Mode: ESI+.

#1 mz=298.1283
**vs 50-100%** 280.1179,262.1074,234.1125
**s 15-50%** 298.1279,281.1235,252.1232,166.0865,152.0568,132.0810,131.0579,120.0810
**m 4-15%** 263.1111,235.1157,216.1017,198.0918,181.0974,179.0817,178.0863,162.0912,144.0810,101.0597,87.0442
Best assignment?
Ion C14H20NO6+, likely [M+H]+ of C14H19NO6; structure open. Likely class: Carboxylic acids and derivatives. Estimated probability 0.95. RT = 33 s.
Possible structures for C14H19NO6 [M+H]+ (probability): 24% O=C(O)C(Cc1ccccc1)NCC1(O)OCC(O)C1O | 19% O=C(O)C(Cc1ccccc1)NCC(=O)C(O)C(O)CO | 57% not listed

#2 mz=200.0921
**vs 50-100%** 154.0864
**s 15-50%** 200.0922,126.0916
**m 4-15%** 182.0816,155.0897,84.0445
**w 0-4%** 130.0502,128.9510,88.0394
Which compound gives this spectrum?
Composition C9H14NO4+; not identified further. Estimated probability 1.00. RT = 35 s

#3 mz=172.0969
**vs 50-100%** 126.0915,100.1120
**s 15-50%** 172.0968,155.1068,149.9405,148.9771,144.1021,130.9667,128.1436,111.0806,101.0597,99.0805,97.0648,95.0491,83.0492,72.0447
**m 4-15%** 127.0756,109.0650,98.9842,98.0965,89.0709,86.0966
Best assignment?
Composition C8H14NO3+; not identified further. Estimated probability 0.98. RT = 36 s

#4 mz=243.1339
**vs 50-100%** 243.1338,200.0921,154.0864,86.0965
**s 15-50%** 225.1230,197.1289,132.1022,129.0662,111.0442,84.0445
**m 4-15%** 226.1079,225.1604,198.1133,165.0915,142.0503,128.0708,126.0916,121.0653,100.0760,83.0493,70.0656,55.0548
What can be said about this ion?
Composition C11H19N2O4+; not identified further. Estimated probability 1.00. RT = 36 s

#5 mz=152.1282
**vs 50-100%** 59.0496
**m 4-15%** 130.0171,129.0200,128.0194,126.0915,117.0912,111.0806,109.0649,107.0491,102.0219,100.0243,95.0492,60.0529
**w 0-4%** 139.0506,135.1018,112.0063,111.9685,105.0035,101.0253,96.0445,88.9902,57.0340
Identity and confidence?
Ion C6H18NO3+, likely [M+NH4]+ of C6H14O3; structure open. Likely class: Organooxygen compounds. Estimated probability 0.95. RT = 36 s.
Possible structures for C6H14O3 [M+NH4]+ (probability): 11% poly(propylene glycol) macromolecule, CC(O)COC(C)CO | 7% 1,1'-oxydi-2-propanol, CC(O)COCC(C)O | 82% not listed

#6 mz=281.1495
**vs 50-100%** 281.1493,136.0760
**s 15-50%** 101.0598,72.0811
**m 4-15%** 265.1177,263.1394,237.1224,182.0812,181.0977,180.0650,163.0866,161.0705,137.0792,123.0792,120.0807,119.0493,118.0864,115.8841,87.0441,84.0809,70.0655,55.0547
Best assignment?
Ion C14H21N2O4+, likely [M+H]+ of C14H20N2O4; structure open. Estimated probability 0.96. RT = 37 s

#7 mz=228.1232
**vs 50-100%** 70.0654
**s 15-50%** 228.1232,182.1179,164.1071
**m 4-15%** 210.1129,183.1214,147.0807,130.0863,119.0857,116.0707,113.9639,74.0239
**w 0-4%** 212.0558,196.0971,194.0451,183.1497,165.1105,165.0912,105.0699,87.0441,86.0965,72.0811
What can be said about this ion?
Ion C11H18NO4+, likely [M+H]+ of C11H17NO4; structure open. Likely class: Carboxylic acids and derivatives. Estimated probability 0.94. RT = 37 s

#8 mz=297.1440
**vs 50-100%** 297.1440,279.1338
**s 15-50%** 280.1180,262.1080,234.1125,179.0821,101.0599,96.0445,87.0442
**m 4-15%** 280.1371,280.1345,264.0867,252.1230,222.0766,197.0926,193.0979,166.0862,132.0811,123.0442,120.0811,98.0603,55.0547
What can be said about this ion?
Tentative composition C14H21N2O5+. This ion alone may not settle the call. Estimated probability 0.76. RT = 40 s

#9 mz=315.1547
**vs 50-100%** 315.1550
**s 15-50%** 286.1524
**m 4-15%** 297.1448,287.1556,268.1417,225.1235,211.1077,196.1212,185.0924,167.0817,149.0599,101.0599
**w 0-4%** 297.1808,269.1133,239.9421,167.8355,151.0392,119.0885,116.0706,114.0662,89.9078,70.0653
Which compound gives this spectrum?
Tentative composition C14H23N2O6+. Estimated probability 0.81. RT = 42 s

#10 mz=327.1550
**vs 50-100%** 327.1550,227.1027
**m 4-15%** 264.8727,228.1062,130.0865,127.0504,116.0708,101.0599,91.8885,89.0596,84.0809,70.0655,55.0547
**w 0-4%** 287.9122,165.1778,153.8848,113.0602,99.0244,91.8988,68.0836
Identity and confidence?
Composition C15H23N2O6+; not identified further. Estimated probability 0.99. RT = 43 s

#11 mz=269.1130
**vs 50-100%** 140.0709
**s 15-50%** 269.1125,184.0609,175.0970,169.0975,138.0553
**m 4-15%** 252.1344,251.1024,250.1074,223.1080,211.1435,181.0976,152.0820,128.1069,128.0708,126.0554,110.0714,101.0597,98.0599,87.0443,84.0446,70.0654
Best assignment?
Composition C12H17N2O5+; not identified further. Likely class: Carboxylic acids and derivatives. Estimated probability 0.98. RT = 45 s

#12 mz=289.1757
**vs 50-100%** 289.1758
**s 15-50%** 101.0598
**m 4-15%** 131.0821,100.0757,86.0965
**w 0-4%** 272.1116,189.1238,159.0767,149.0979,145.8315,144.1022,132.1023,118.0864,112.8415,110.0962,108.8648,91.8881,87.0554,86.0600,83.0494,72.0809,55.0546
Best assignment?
Composition C13H25N2O5+; not identified further. Estimated probability 1.00. RT = 47 s

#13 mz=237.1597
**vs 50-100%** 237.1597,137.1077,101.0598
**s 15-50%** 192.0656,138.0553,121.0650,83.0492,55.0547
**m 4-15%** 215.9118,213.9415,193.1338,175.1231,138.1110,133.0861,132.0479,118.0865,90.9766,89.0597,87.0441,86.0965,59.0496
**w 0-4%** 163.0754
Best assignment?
Composition C13H21N2O2+; not identified further. Estimated probability 0.99. RT = 48 s

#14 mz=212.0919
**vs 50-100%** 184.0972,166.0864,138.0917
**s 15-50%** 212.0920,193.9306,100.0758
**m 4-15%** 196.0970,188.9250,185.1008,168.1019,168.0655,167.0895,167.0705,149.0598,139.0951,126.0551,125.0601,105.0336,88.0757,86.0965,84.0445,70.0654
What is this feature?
Composition C10H14NO4+; not identified further. Estimated probability 1.00. RT = 50 s

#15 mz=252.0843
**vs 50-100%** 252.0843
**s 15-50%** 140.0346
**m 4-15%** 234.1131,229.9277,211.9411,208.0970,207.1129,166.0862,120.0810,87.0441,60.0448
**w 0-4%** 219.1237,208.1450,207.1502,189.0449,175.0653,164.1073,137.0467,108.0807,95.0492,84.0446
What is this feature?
Composition C10H15NNaO5+; not identified further. This ion alone may not settle the call. Estimated probability 0.93. RT = 50 s

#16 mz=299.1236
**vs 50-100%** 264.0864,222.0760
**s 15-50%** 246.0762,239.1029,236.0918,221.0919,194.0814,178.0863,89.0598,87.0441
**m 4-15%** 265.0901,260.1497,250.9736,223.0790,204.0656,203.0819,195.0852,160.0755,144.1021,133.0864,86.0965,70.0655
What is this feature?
Composition C13H19N2O6+; not identified further. Estimated probability 0.94. RT = 52 s

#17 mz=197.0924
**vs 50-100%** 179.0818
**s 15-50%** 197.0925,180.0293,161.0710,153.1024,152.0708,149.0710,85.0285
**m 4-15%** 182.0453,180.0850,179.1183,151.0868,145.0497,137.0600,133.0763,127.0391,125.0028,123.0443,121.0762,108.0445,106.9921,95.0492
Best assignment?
Level 4: C9H12N2O3 | [M+H]+. RT = 52 s

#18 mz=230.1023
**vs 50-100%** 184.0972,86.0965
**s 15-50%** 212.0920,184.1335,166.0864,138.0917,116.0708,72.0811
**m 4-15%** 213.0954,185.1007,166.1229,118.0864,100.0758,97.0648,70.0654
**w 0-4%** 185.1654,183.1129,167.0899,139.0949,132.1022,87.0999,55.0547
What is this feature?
Composition C10H16NO5+; not identified further. Likely class: Carboxylic acids and derivatives. Estimated probability 1.00. RT = 57 s

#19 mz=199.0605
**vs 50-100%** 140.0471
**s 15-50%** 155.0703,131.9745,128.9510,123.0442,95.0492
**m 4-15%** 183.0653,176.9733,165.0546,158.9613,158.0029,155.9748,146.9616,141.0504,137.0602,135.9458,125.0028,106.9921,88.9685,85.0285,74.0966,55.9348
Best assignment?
Ion C9H11O5+, likely [M+H]+ of C9H10O5; structure open. Likely class: Benzene and substituted derivatives. Estimated probability 0.97. RT = 58 s.
Possible structures for C9H10O5 [M+H]+ (probability): 15% Syringic acid, COc1cc(C(=O)O)cc(OC)c1O | 10% 3-Hydroxy-4,5-dimethoxybenzoic acid, COc1cc(C(=O)O)cc(O)c1OC | 75% not listed

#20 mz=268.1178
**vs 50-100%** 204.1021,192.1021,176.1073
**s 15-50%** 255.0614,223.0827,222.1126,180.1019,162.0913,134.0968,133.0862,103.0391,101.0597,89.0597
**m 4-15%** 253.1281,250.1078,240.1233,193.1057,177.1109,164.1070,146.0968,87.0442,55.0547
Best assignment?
Composition C13H18NO5+; not identified further. Estimated probability 0.99. RT = 70 s

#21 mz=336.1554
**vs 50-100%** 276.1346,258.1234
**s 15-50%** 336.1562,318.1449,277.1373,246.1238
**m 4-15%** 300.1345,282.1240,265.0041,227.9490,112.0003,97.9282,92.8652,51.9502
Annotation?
Ion C16H22N3O5+, likely [M+H]+ of C16H21N3O5; structure open. Estimated probability 0.93. RT = 74 s

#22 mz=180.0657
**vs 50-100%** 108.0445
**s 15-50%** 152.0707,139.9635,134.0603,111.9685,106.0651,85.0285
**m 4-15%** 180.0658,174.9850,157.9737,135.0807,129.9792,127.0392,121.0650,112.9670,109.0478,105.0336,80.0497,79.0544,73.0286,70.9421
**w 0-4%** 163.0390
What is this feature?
Composition C9H10NO3+; not identified further. Estimated probability 0.98. RT = 88 s.
Possible structures (probability): 9% 2-[2-formyl-5-(hydroxymethyl)pyrrol-1-yl]propanoic acid, CC(C(=O)O)n1c(C=O)ccc1CO as [M+H-H2O]+ (in silico) | 8% CC1C(=O)OCc2ccc(C=O)n21 as [M+H]+ | 83% not listed

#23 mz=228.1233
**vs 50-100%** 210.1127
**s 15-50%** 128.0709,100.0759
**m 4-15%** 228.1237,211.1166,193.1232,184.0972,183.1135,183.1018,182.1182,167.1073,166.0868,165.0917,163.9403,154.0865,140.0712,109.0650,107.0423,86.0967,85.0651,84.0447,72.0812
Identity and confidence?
Ion C11H18NO4+, likely [M+H]+ of C11H17NO4; structure open. Estimated probability 0.72. RT = 93 s

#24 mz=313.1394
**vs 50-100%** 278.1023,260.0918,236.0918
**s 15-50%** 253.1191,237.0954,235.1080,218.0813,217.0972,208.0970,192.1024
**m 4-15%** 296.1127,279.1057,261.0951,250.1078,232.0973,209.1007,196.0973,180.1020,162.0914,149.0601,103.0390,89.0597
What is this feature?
Ion C14H21N2O6+, likely [M+H]+ of C14H20N2O6; structure open. Estimated probability 0.83. RT = 113 s

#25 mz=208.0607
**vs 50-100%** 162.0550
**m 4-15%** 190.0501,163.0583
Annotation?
Ion C10H10NO4+, likely [M+H]+ of C10H9NO4; structure open. Estimated probability 0.91. RT = 117 s
